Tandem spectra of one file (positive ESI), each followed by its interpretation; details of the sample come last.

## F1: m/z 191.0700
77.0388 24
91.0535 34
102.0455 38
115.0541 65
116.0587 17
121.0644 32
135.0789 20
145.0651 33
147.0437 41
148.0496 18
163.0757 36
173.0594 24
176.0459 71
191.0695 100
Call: The ion is C11H11O3+. (p = 1.00). Elutes at 2.6 min.
Peaks: m/z 191.0695 C11H11O3+ (precursor); m/z 176.0459 C10H8O3+•; m/z 173.0594 C11H9O2+ loss of H2O; m/z 163.0757 C10H11O2+ loss of CO; m/z 147.0437 C9H7O2+ loss of C2H4O; m/z 145.0651 C10H9O+ loss of CH2O2; m/z 135.0789 C9H11O+ loss of C2O2; m/z 121.0644 C8H9O+ loss of C3H2O2; m/z 115.0541 C9H7+ loss of C2H4O3; m/z 102.0455 C8H6+•; m/z 91.0535 C7H7+; m/z 77.0388 C6H5+

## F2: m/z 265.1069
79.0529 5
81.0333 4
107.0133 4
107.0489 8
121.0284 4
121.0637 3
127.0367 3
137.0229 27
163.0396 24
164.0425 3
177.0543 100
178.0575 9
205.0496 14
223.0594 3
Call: Likely formula C14H16O5 ([M+H]+, ion C14H17O5+). (p = 0.98). Elutes at 3.1 min.
Peaks: m/z 205.0496 C11H9O4+ loss of C3H8O; m/z 177.0543 C10H9O3+ loss of C4H8O2; m/z 163.0396 C9H7O3+; m/z 137.0229 C7H5O3+; m/z 121.0284 C7H5O2+; m/z 107.0489 C7H7O+; m/z 81.0333 C5H5O+; m/z 79.0529 C6H7+

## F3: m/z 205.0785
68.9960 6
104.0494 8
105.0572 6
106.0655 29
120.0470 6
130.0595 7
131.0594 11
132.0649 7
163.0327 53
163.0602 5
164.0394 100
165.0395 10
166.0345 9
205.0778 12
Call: Likely formula C11H12N2S ([M+H]+, ion C11H13N2S+). (p = 0.96). Elutes at 3.4 min.
Peaks: m/z 205.0778 C11H13N2S+ (precursor); m/z 164.0394 C8H8N2S+•; m/z 163.0327 C8H7N2S+ loss of C3H6; m/z 131.0594 C8H7N2+ loss of C3H6S; m/z 106.0655 C7H8N+ loss of C4H5NS; m/z 104.0494 C7H6N+
Structure candidates for C11H12N2S [M+H]+, most likely first: 6-methyl-2-prop-2-enylsulfanyl-1H-benzimidazole, C=CCSc1nc2ccc(C)cc2[nH]1 (38%); 4-methyl-2-prop-2-enylsulfanyl-1H-benzimidazole, C=CCSc1nc2c(C)cccc2[nH]1 (4%); something else (58%)

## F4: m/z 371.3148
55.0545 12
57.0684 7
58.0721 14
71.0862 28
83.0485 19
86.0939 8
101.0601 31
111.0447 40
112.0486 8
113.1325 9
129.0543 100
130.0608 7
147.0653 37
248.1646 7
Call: C22H42O4, [M+H]+: Di(2-ethylhexyl) adipate or an isomer (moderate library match). CCCCC(CC)COC(=O)CCCCC(=O)OCC(CC)CCCC. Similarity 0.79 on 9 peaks. Elutes at 14.1 min.
Peaks: m/z 147.0653 C6H11O4+; m/z 129.0543 C6H9O3+; m/z 111.0447 C6H7O2+; m/z 101.0601 C5H9O2+; m/z 83.0485 C5H7O+; m/z 71.0862 C5H11+; m/z 57.0684 C4H9+; m/z 55.0545 C4H7+

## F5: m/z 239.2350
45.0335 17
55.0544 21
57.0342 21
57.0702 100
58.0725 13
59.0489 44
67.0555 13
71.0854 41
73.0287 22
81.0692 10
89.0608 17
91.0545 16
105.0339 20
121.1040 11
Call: The ion is C16H31O+. (p = 0.99). Elutes at 12.4 min.
Peaks: m/z 81.0692 C6H9+; m/z 71.0854 C5H11+; m/z 59.0489 C3H7O+; m/z 57.0702 C4H9+; m/z 57.0342 C3H5O+; m/z 55.0544 C4H7+; m/z 45.0335 C2H5O+

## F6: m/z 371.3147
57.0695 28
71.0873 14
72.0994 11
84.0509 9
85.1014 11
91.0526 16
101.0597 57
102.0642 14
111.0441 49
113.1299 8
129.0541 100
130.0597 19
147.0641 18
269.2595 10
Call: The ion is C22H43O4+. (p = 0.99). Elutes at 14.5 min.
Peaks: m/z 147.0641 C6H11O4+; m/z 129.0541 C6H9O3+; m/z 111.0441 C6H7O2+; m/z 101.0597 C5H9O2+; m/z 85.1014 C6H13+; m/z 57.0695 C4H9+

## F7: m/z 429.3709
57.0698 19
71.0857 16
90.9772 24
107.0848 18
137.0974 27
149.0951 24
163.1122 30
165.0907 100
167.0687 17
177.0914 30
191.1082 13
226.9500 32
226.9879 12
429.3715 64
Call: The ion is C29H49O2+. (p = 0.98). Elutes at 15.5 min.
Peaks: m/z 429.3715 C29H49O2+ (precursor); m/z 177.0914 C11H13O2+; m/z 165.0907 C10H13O2+; m/z 163.1122 C11H15O+; m/z 149.0951 C10H13O+; m/z 107.0848 C8H11+; m/z 71.0857 C5H11+; m/z 57.0698 C4H9+

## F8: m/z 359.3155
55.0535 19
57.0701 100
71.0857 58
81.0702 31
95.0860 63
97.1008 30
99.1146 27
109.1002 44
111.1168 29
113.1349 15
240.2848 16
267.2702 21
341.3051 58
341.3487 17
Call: C21H42O4, [M+H]+: MG 18:0 or an isomer (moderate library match). Elutes at 13.6 min.
Peaks: m/z 341.3051 C21H41O3+ loss of H2O; m/z 111.1168 C8H15+; m/z 109.1002 C8H13+; m/z 97.1008 C7H13+; m/z 95.0860 C7H11+; m/z 81.0702 C6H9+; m/z 71.0857 C5H11+; m/z 57.0701 C4H9+; m/z 55.0535 C4H7+

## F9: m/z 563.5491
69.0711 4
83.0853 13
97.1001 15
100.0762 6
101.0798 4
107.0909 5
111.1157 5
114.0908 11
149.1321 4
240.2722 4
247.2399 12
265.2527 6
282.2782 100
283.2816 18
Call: The ion is C36H71N2O2+. (p = 1.00). Elutes at 12.5 min.
Peaks: m/z 282.2782 C18H36NO+; m/z 265.2527 C18H33O+; m/z 247.2399 C18H31+; m/z 149.1321 C11H17+; m/z 114.0908 C6H12NO+; m/z 111.1157 C8H15+; m/z 100.0762 C5H10NO+; m/z 97.1001 C7H13+; m/z 83.0853 C6H11+

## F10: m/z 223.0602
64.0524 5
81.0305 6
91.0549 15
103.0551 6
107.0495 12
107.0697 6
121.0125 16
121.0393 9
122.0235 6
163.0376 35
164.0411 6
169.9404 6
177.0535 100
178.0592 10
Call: Likely formula C11H10O5 ([M+H]+, ion C11H11O5+). (p = 0.91). Elutes at 3.1 min.
Peaks: m/z 177.0535 C10H9O3+ loss of CH2O2; m/z 163.0376 C9H7O3+ loss of C2H4O2; m/z 121.0125 C3H5O5+; m/z 107.0495 C7H7O+; m/z 91.0549 C7H7+

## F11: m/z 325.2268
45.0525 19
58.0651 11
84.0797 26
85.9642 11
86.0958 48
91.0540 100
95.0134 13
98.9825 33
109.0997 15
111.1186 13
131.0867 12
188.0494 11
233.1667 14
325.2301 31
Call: The ion is C21H29N2O+. (p = 1.00). Elutes at 14.2 min.
Peaks: m/z 109.0997 C8H13+; m/z 91.0540 C7H7+; m/z 86.0958 C5H12N+; m/z 84.0797 C5H10N+; m/z 58.0651 C3H8N+

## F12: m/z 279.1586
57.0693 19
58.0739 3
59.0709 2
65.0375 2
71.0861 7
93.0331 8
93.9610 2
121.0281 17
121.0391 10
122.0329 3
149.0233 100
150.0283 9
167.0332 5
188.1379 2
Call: Likely formula C16H22O4 ([M+H]+, ion C16H23O4+). Likely class: Benzene and substituted derivatives. (p = 0.94). Elutes at 14.1 min.
Peaks: m/z 167.0332 C8H7O4+; m/z 149.0233 C8H5O3+; m/z 121.0281 C7H5O2+; m/z 93.0331 C6H5O+; m/z 71.0861 C5H11+; m/z 57.0693 C4H9+
Structure candidates for C16H22O4 [M+H]+, most likely first: Octyl hydrogen phthalate, CCCCCCCCOC(=O)c1ccccc1C(=O)O (25%); Diisobutyl phthalate, CC(C)COC(=O)c1ccccc1C(=O)OCC(C)C (8%); Dibutyl phthalate, CCCCOC(=O)c1ccccc1C(=O)OCCCC (6%); 1-O-ethyl 2-O-hexyl benzene-1,2-dicarboxylate, CCCCCCOC(=O)c1ccccc1C(=O)OCC (in silico) (3%); 2-O-pentyl 1-O-propyl benzene-1,2-dicarboxylate, CCCCCOC(=O)c1ccccc1C(=O)OCCC (in silico) (3%); something else (55%)

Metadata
Source: Nepenthes x ventrata
Acquired on: Bruker Daltonics maXis series
Time: 72 h
Extract: non-polar (MTBE)
Material: pitcher tissue
Method: diluted 1:10 injection, positive mode
Treatment: untreated (no prey)
Data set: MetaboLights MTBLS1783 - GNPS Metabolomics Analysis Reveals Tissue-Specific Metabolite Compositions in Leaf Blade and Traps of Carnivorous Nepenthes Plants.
